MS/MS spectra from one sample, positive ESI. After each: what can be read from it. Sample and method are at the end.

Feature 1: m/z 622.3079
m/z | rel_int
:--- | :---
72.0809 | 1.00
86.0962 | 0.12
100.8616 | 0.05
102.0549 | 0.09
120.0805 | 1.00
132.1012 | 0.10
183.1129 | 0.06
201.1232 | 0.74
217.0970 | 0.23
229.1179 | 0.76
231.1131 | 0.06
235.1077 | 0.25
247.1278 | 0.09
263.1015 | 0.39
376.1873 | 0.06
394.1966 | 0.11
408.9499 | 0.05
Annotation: Likely formula C29H43N5O10 ([M+H]+, ion C29H44N5O10+). (p = 1.00). tR 3.4 min.
Fragment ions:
- m/z 72.0809 C4H10N+
- m/z 86.0962 C5H12N+
- m/z 102.0549 C4H8NO2+
- m/z 120.0805 C8H10N+
- m/z 132.1012 C6H14NO2+
- m/z 183.1129 C9H15N2O2+
- m/z 201.1232 C9H17N2O3+
- m/z 217.0970 C12H13N2O2+
- m/z 229.1179 C10H17N2O4+
- m/z 231.1131 C13H15N2O2+
- m/z 235.1077 C12H15N2O3+
- m/z 247.1278 C10H19N2O5+
- m/z 263.1015 C13H15N2O4+
- m/z 394.1966 C19H28N3O6+

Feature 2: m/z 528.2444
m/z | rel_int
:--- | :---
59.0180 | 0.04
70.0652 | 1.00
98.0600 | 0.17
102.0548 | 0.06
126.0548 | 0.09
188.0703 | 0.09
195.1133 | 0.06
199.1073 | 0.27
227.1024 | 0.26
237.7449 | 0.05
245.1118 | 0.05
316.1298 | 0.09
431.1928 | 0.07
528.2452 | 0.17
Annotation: Likely formula C26H33N5O7 ([M+H]+, ion C26H34N5O7+). (p = 0.99). tR 3.5 min.
Fragment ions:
- m/z 70.0652 C4H8N+
- m/z 98.0600 C5H8NO+
- m/z 102.0548 C4H8NO2+
- m/z 126.0548 C6H8NO2+
- m/z 188.0703 C11H10NO2+
- m/z 195.1133 C10H15N2O2+
- m/z 199.1073 C9H15N2O3+
- m/z 227.1024 C10H15N2O4+
- m/z 431.1928 C21H27N4O6+ (loss of C5H7NO)
- m/z 528.2452 C26H34N5O7+ precursor
Candidates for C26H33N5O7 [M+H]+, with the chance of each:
- O=C(O)CCC(NC(=O)C1CCCN1C(=O)C1CCCN1)C(=O)NC(Cc1c[nH]c2ccccc12)C(=O)O (in silico) 19%
- something else 81%

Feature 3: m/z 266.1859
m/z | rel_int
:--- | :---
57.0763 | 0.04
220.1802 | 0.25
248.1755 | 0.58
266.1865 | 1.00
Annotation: Ion formula C14H24N3O2+; adduct and structure open. (p = 0.96). tR 3.6 min.
Fragment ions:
- m/z 220.1802 C13H22N3+ (loss of CH2O2)
- m/z 248.1755 C14H22N3O+ (loss of H2O)
- m/z 266.1865 C14H24N3O2+ precursor
Candidates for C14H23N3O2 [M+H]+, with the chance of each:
- CCCn1cnc2c1CCC(CCCN)(C(=O)O)C2 23%
- something else 77%

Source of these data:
Sample origin: Mus musculus
Acquired on: Q Exactive
This injection: material: blood plasma; method: C18 reverse phase, positive mode, Q Exactive; latitude and longitude as deposited: 40.10 N, 107.25 W; time: day 64; strain: C57BL/6N; social defeat: yes; treatment: heat-killed Mycobacterium vaccae immunization; setting: chronic disruption of rhythms
Dataset: ONR Primary - plasma
